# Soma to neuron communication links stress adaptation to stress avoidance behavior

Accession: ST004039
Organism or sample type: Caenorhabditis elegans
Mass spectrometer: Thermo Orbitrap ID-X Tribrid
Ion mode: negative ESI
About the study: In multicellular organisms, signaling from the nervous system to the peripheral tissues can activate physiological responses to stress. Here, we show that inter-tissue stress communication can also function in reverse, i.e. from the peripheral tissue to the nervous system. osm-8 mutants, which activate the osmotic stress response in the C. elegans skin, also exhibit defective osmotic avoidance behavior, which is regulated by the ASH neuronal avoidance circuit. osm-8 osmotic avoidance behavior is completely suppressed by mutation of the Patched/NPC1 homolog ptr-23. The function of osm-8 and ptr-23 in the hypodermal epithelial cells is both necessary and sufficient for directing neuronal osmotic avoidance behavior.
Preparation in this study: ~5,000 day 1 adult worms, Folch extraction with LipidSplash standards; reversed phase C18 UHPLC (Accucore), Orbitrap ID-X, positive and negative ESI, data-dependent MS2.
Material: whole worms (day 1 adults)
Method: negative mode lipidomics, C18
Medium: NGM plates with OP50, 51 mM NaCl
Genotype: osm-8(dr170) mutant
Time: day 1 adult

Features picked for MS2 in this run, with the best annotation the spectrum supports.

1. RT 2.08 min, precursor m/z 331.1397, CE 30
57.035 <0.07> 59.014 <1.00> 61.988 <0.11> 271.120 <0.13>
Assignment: Composition C15H23O8-; not identified further. (p = 0.99).
Annotated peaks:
59.014 C2H3O2-
57.035 C3H5O-

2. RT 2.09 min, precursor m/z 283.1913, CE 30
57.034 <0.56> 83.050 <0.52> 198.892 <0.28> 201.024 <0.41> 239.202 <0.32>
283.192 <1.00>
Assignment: Composition C16H27O4-; not identified further. (p = 0.98).
Annotated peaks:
283.192 precursor
239.202 C15H27O2- loss of CO2
83.050 C5H7O-
57.034 C3H5O-
Possible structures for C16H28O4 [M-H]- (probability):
Koninginin A, CCCCCCC1OC23OC1CCC2C(O)CCC3O (0.28)
Koninginin C, CCCCCCC1OC23OC1CCC2CC(O)CC3O (0.04)
something else (0.68)

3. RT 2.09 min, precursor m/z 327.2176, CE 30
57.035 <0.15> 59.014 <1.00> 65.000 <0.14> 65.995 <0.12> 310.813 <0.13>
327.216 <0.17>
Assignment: Composition C18H31O5-; not identified further. (p = 0.90).
Annotated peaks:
327.216 precursor
59.014 C2H3O2-
57.035 C3H5O-

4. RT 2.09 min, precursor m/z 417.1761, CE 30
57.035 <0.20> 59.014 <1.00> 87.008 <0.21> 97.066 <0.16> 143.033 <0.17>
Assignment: Composition C19H29O10-; not identified further. (p = 0.99).
Annotated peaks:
97.066 C6H9O-
87.008 C3H3O3-
59.014 C2H3O2-
57.035 C3H5O-

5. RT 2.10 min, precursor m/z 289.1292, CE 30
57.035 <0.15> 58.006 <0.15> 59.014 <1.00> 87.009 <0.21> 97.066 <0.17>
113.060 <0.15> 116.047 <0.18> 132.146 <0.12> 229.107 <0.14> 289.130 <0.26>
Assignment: Best ion formula, uncertain: C13H21O7-. (p = 0.80).
Annotated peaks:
289.130 precursor
113.060 C6H9O2-
97.066 C6H9O-
87.009 C3H3O3-
59.014 C2H3O2-
57.035 C3H5O-

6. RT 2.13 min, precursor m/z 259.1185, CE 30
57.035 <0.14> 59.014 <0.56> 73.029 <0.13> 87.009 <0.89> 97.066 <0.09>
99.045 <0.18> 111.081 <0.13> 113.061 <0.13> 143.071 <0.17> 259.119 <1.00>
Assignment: Composition C12H19O6-; not identified further. (p = 1.00).
Annotated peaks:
259.119 precursor
143.071 C7H11O3-
113.061 C6H9O2-
111.081 C7H11O-
99.045 C5H7O2-
97.066 C6H9O-
87.009 C3H3O3-
73.029 C3H5O2-
59.014 C2H3O2-
57.035 C3H5O-

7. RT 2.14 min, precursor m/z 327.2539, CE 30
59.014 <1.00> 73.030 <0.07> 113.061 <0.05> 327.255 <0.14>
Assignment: Composition C19H35O4-; not identified further. (p = 0.99).
Annotated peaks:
327.255 precursor
113.061 C6H9O2-
73.030 C3H5O2-
59.014 C2H3O2-

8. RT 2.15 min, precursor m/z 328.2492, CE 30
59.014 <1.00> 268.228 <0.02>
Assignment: Composition C18H34NO4-; not identified further. (p = 0.99).
Annotated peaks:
59.014 C2H3O2-

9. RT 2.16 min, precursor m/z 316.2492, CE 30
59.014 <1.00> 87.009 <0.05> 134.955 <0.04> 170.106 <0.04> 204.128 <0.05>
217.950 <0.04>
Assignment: C17H34NO4-; most likely C17H35NO4 as [M-H]-. No structure assigned. (p = 0.95).
Annotated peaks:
87.009 C3H3O3-
59.014 C2H3O2-

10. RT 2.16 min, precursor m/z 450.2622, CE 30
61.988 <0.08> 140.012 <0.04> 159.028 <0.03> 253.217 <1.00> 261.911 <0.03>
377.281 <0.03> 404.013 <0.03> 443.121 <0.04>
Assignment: Lipid: LPE 16:1 (C21H42NO7P, [M-H]-). Double-bond position and branching are not determined.
Annotated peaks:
253.217 C16H29O2-

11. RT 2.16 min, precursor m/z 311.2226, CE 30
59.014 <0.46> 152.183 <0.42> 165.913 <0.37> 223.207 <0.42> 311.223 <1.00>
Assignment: Composition C18H31O4-; not identified further. (p = 0.97).
Annotated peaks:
311.223 precursor
223.207 C15H27O- loss of C3H4O3
59.014 C2H3O2-

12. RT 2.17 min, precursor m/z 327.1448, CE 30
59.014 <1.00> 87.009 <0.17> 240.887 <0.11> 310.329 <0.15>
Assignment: Composition C16H23O7-; not identified further. (p = 0.91).
Annotated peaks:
87.009 C3H3O3-
59.014 C2H3O2-

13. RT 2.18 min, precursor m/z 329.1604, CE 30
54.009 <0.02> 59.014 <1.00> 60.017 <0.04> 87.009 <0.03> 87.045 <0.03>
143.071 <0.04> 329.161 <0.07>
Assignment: Composition C16H25O7-; not identified further. Another ion of the same compound would help confirm this. (p = 0.94).
Annotated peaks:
329.161 precursor
143.071 C7H11O3-
59.014 C2H3O2-

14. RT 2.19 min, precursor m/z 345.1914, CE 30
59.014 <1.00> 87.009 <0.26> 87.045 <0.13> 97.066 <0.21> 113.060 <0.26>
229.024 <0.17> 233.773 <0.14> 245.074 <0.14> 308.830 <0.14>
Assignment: Composition C17H29O7-; not identified further. (p = 0.97).
Annotated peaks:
113.060 C6H9O2-
97.066 C6H9O-
87.045 C4H7O2-
87.009 C3H3O3-
59.014 C2H3O2-

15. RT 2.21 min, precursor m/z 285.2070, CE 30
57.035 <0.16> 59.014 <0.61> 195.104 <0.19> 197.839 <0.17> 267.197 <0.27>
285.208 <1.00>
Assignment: Composition C16H29O4-; not identified further. (p = 0.99).
Annotated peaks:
285.208 precursor
267.197 C16H27O3- loss of H2O
59.014 C2H3O2-
57.035 C3H5O-

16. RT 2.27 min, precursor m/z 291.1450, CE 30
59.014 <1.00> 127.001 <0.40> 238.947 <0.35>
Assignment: Composition C13H23O7-; not identified further. Another ion of the same compound would help confirm this. (p = 0.93).
Annotated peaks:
59.014 C2H3O2-

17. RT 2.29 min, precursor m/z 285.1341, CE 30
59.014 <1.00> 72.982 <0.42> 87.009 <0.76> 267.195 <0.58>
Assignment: Composition C14H21O6-; not identified further. (p = 0.94).
Annotated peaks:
87.009 C3H3O3-
59.014 C2H3O2-

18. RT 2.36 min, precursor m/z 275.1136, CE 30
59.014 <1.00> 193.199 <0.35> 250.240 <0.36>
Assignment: Composition C12H19O7-; not identified further. (p = 0.90).
Annotated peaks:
59.014 C2H3O2-

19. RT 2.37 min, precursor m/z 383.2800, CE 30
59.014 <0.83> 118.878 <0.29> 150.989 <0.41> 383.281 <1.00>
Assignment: Composition C22H39O5-; not identified further. (p = 0.95).
Annotated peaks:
383.281 precursor
59.014 C2H3O2-

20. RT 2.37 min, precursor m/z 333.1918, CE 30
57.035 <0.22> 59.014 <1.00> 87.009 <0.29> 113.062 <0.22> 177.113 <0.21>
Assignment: Composition C16H29O7-; not identified further. (p = 0.91).
Annotated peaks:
177.113 C8H17O4-
113.062 C6H9O2-
87.009 C3H3O3-
59.014 C2H3O2-
57.035 C3H5O-
